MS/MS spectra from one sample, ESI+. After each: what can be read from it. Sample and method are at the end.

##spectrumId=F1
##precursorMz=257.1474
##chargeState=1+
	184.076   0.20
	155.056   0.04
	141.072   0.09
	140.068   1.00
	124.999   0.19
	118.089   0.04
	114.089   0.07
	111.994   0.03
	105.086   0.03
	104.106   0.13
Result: The ion is C10H22N2NaO4+. Class: Carboxylic acids and derivatives. (p = 0.93). It comes off at 0.3 min.
Fragment ions: 140.068 = C5H11NNaO2+; 114.089 = C6H12NO+; 104.106 = C5H14NO+

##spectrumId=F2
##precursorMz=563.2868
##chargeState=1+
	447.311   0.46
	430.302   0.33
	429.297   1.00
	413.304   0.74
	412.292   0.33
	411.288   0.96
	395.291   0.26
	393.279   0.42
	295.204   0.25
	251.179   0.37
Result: The ion is C27H47O10S+. (p = 0.96). It comes off at 3.9 min.
Fragment ions: 447.311 = C24H47O5S+; 429.297 = C24H45O4S+; 413.304 = C24H45O3S+; 411.288 = C24H43O3S+

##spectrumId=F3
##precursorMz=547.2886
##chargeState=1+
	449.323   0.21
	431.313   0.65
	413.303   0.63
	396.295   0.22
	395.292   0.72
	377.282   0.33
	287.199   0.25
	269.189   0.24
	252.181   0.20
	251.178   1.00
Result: The ion is C27H47O9S+. (p = 0.99). It comes off at 4.0 min.
Fragment ions: 449.323 = C27H45O5+ loss of H2O4S; 431.313 = C24H47O4S+; 413.303 = C24H45O3S+; 395.292 = C24H43O2S+; 377.282 = C24H41OS+; 251.178 = C19H23+

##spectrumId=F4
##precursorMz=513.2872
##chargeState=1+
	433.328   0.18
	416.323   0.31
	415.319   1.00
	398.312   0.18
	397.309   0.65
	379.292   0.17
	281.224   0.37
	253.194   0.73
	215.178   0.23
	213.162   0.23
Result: The ion is C27H45O7S+. (p = 0.99). It comes off at 4.1 min.
Fragment ions: 433.328 = C27H45O4+ loss of SO3; 415.319 = C27H43O3+ loss of H2O4S; 397.309 = C24H45O2S+; 281.224 = C21H29+; 253.194 = C19H25+; 215.178 = C16H23+; 213.162 = C16H21+

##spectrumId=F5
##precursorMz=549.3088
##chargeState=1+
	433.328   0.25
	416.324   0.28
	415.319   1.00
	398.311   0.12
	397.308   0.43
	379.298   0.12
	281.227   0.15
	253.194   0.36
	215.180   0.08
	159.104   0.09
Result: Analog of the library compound (CC(CCC(CCO)OS(=O)(=O)O)C1CCC2C3C(O)CC4CC(O)CCC4(C)C3CC(O)C12C); mass difference +30.0106, +CH2O. Formula C27H48O9S, [M+H]+. The link is tentative. It comes off at 4.5 min.
Fragment ions: 433.328 = C24H49O4S+; 415.319 = C24H47O3S+; 397.308 = C24H45O2S+; 379.298 = C24H43OS+; 253.194 = C19H25+

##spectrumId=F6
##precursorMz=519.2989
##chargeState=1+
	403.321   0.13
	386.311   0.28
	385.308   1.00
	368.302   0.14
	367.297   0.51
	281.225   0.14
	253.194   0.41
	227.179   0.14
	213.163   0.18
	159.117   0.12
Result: [M+H]+ of C26H46O8S; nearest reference OC1CC2C(C(O)CC3CC(O)CCC32C)C2CCC(C(C)CCC(CCO)OS(=O)(=O)O)C12C, or a close isomer. It comes off at 4.6 min.
Fragment ions: 403.321 = C23H47O3S+; 385.308 = C23H45O2S+; 213.163 = C16H21+; 159.117 = C12H15+

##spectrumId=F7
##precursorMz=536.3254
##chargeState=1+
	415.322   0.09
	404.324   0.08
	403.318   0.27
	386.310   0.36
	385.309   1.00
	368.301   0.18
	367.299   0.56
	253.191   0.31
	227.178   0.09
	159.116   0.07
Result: The ion is C26H50NO8S+. Class: Steroids and steroid derivatives. (p = 0.96). It comes off at 4.6 min.
Fragment ions: 415.322 = C24H47O3S+; 403.318 = C23H47O3S+; 385.309 = C23H45O2S+; 367.299 = C23H43OS+; 253.191 = C19H25+; 227.178 = C17H23+; 159.116 = C12H15+

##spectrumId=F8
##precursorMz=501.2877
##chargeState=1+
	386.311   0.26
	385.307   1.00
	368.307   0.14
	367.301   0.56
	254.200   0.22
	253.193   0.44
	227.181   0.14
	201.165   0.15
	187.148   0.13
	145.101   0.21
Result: The ion is C26H45O7S+. Class: Steroids and steroid derivatives. (p = 0.98). It comes off at 4.6 min.
Fragment ions: 385.307 = C23H45O2S+; 367.301 = C23H43OS+; 253.193 = C19H25+; 187.148 = C14H19+; 145.101 = C11H13+

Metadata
Source given for the study: animalia
Mass spectrometer: maXis
Preparation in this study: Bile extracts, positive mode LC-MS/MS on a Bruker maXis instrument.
Method: positive mode LC-MS/MS, maXis
Material: bile
Title: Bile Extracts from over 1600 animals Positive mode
Tags: Bile Acids, Animals, Bile Salts
